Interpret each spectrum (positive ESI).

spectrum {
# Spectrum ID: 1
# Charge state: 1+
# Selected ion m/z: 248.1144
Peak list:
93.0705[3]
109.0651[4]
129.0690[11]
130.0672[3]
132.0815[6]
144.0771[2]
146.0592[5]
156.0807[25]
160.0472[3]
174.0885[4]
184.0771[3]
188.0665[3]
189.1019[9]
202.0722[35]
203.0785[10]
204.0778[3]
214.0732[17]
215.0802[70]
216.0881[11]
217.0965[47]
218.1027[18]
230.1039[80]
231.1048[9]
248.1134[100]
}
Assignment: C11H14N5O2+; most likely C11H13N5O2 as [M+H]+. No structure assigned. (p = 0.84). It comes off at 2.0 min.
Annotated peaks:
  109.0651 = C7H9O+ (loss of C4H5N5O)
  132.0815 = C9H10N+ (loss of C2H4N4O2)
  146.0592 = C9H8NO+ (loss of C2H6N4O)
  202.0722 = C9H8N5O+ (loss of C2H6O)
  214.0732 = C10H8N5O+ (loss of CH6O)
  215.0802 = C10H9N5O+•
  216.0881 = C10H10N5O+ (loss of CH4O)
  217.0965 = C10H11N5O+•
  230.1039 = C11H12N5O+ (loss of H2O)
  248.1134 = precursor
Chance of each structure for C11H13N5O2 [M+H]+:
  CC(CO)c1cn2c3nc[nH]c3c(=O)n(C)c2n1 (in silico), p=14%
  something else, p=86%

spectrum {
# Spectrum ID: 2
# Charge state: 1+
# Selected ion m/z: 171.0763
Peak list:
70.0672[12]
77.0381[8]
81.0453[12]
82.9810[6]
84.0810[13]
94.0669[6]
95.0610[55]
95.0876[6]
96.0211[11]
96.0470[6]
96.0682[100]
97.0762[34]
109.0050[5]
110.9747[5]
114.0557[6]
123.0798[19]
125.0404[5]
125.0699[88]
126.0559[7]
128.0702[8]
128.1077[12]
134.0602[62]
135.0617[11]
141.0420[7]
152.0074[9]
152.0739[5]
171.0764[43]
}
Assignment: C7H11N2O3+; most likely C7H10N2O3 as [M+H]+. No structure assigned. (p = 0.93). It comes off at 0.3 min.
Annotated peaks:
  77.0381 = C6H5+ (loss of CH6N2O3)
  81.0453 = C4H5N2+ (loss of C3H6O3)
  84.0810 = C5H10N+ (loss of C2HNO3)
  95.0610 = C5H7N2+ (loss of C2H4O3)
  96.0211 = C5H4O2+•
  97.0762 = C5H9N2+ (loss of C2H2O3)
  114.0557 = C5H8NO2+ (loss of C2H3NO)
  125.0699 = C6H9N2O+ (loss of CH2O2)
  128.0702 = C6H10NO2+ (loss of HNCO)
  171.0764 = precursor
Chance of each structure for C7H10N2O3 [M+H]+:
  1-methyl-5-imidazolelactic acid, Cn1cncc1CC(O)C(=O)O, p=16%
  2-hydroxy-3-(1-methylimidazol-4-yl)propanoic acid, Cn1cnc(CC(O)C(=O)O)c1, p=3%
  something else, p=81%

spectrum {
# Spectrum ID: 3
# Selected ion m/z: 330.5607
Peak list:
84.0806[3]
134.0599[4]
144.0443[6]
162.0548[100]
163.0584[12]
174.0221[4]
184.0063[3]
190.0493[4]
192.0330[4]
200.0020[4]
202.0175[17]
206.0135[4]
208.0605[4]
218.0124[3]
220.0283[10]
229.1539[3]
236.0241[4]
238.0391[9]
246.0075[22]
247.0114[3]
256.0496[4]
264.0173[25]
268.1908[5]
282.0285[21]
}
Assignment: Unassigned. It comes off at 2.4 min.

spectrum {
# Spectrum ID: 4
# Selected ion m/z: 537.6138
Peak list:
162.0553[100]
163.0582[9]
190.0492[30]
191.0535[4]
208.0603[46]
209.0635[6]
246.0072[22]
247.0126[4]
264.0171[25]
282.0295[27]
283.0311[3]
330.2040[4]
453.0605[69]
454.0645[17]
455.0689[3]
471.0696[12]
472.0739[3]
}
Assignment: Not annotated. It comes off at 2.4 min.

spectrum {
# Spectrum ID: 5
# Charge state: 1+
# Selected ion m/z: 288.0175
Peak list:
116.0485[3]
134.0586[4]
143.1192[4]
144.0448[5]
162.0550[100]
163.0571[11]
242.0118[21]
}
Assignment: C10H10NO7S+; most likely C10H9NO7S as [M+H]+. No structure assigned. (p = 0.96). It comes off at 1.5 min.
Annotated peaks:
  144.0448 = C9H6NO+ (loss of CH4O6S)
  162.0550 = C9H8NO2+ (loss of CH2O5S)
  242.0118 = C9H8NO5S+ (loss of CH2O2)
Chance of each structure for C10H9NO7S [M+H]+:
  O=C(O)CC1C(=O)Nc2ccc(OS(=O)(=O)O)cc21 (in silico), p=17%
  something else, p=83%

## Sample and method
Sample origin: Mus musculus
Instrument: maXis
Preparation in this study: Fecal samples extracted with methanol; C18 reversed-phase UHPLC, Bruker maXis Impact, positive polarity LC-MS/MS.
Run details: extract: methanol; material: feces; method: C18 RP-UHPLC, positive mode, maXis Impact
Project: SEED Mouse Fecal
Tags: mouse, fecal, SEED
